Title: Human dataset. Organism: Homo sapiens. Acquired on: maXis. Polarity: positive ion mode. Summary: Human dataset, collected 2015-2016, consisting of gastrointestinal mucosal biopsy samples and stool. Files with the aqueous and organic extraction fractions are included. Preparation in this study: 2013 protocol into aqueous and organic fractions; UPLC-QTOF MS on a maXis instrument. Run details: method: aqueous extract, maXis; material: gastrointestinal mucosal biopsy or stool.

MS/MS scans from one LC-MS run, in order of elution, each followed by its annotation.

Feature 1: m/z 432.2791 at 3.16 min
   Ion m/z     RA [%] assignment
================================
  110.0699         11
  113.8720         10
  129.1043         14
  133.0859        100 C6H13O3+
  134.0903         16
  136.0749         31 C8H10NO+
  155.0825         15
  159.0784         16
  175.0947         22 C8H15O4+
  177.1120         84 C8H17O4+
  178.1122         18
  186.0985         12
  195.1181         11
  201.1253         12 C14H17O+
  221.1370         19 C10H21O5+
  231.0549         10
  241.1149         15
  252.0810         13
  258.1423         12
  259.0996         11 C8H19O9+
  265.1647         12
  276.1235         10
  283.1716         17
  327.2034         21
  371.2253         12 C16H35O9+ loss of C2H7NO
  386.2252         11
  415.2524         23 C18H39O10+ loss of NH3
  416.2528         19
Result: Ion formula C18H42NO10+; adduct and structure open. Confidence 0.94.

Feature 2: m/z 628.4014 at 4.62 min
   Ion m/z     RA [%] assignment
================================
  120.0804         37  C8H10N+
  129.1032         27
  136.0779         24
  172.0698        100
  186.1245         41
  199.1814         56 C11H23N2O+
  200.1834         26
  213.0891         28
  214.1150         29
  226.1218         40 C15H16NO+
  227.1746         72 C12H23N2O2+
  231.1705         42 C11H23N2O3+
  237.1180         22 C7H17N4O5+
  240.1364         29 C16H18NO+
  271.1380         42
  284.1971         33 C14H26N3O3+
  285.1562         26
  295.1439         22 C18H19N2O2+
  339.2053         41 C21H27N2O2+
  353.2140         57
  356.2300         22 C16H30N5O4+
  370.2422         46
  398.2377         34
  452.2889         33
  469.3125         27
  480.2783         25
  497.3056         39
  628.3940         35 C29H54N7O8+ (precursor)
Result: C29H54N7O8+; most likely C29H53N7O8 as [M+H]+. No structure assigned. Confidence 0.94.

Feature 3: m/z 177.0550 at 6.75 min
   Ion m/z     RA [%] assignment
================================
   93.0328          3
  121.0286         28 C7H5O2+ loss of C3H4O
  122.0324          5
  149.0233        100 C8H5O3+ loss of C2H4
  150.0265         14
  151.0260          3
  167.0324          2
Result: Ion formula C10H9O3+; adduct and structure open. Confidence 1.00.
Ranked candidates for C10H10O4 [M+H-H2O]+: Monoethyl phthalate, CCOC(=O)c1ccccc1C(=O)O, p=0.22; other, p=0.78

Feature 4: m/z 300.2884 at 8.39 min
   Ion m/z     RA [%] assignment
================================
   87.9178          8
  100.0767         29 C5H10NO+
  119.0501          8
  123.0828          7
  127.8993          7
  135.9740          8
  148.9848          7
  155.0008          7
  177.0539          6
  196.0775          7
  198.8877          8
  199.8609          8
  207.8762          8
  215.8919          8
  216.0191          6
  225.8903          7
  226.8861          9
  228.8948          9
  233.8982         10
  235.8757         13
  242.9051          7
  242.9394          7
  254.2789          9
  271.2043          7
  282.2772        100 C18H36NO+ loss of H2O
  283.2822          9
  284.2891         22
  300.2872         16 C18H38NO2+ (precursor)
Result: Ion formula C18H38NO2+; adduct and structure open. Confidence 1.00.

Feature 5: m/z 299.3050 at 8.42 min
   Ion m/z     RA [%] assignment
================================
   97.1015          8   C7H13+
  100.0746         11 C5H10NO+
  101.9838          7
  191.8696          8
  192.9035          6
  193.0554          7
  194.8679          8
  198.8876          7
  198.9196          8
  201.9239          6
  205.8770          8
  207.8725         11
  217.8721          7
  220.8754          7
  225.0425          7
  230.8852          7
  232.8714          7
  235.8941          8
  238.9499          7
  239.9742          8
  240.9297          8
  248.9024          6
  259.9995          7
  265.0184          7
  266.2157          8
  282.2774        100 C18H36NO+ loss of NH3
  283.2860         31
  284.2834         11
Result: Ion formula C18H39N2O+; adduct and structure open. Confidence 0.93.

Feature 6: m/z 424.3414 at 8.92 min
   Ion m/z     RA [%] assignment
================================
   91.0561          3
   95.0854          5   C7H11+
  109.1010          3   C8H13+
  121.0981          4
  129.0789          2
  135.1171          2  C10H15+
  137.1300          3
  141.9610          2
  144.1014         17 C7H14NO2+
  145.1022          3
  147.1156          5  C11H15+
  149.1323          8  C11H17+
  161.1345          4
  165.1277          3 C11H17O+
  179.1452          4
  193.1577          3 C13H21O+
  239.1306          3
  241.1426          2 C13H21O4+
  245.2280          3
  253.1471          2
  255.1616          3
  263.2350          7 C18H31O+
  264.2380          2
  283.1852          3
  295.1903          4 C17H27O4+
  357.1990          2
  365.2657          3 C22H37O4+ loss of C3H9N
  424.3410        100 C25H46NO4+ (precursor)
Result: Ion formula C25H46NO4+; adduct and structure open. Confidence 0.97.
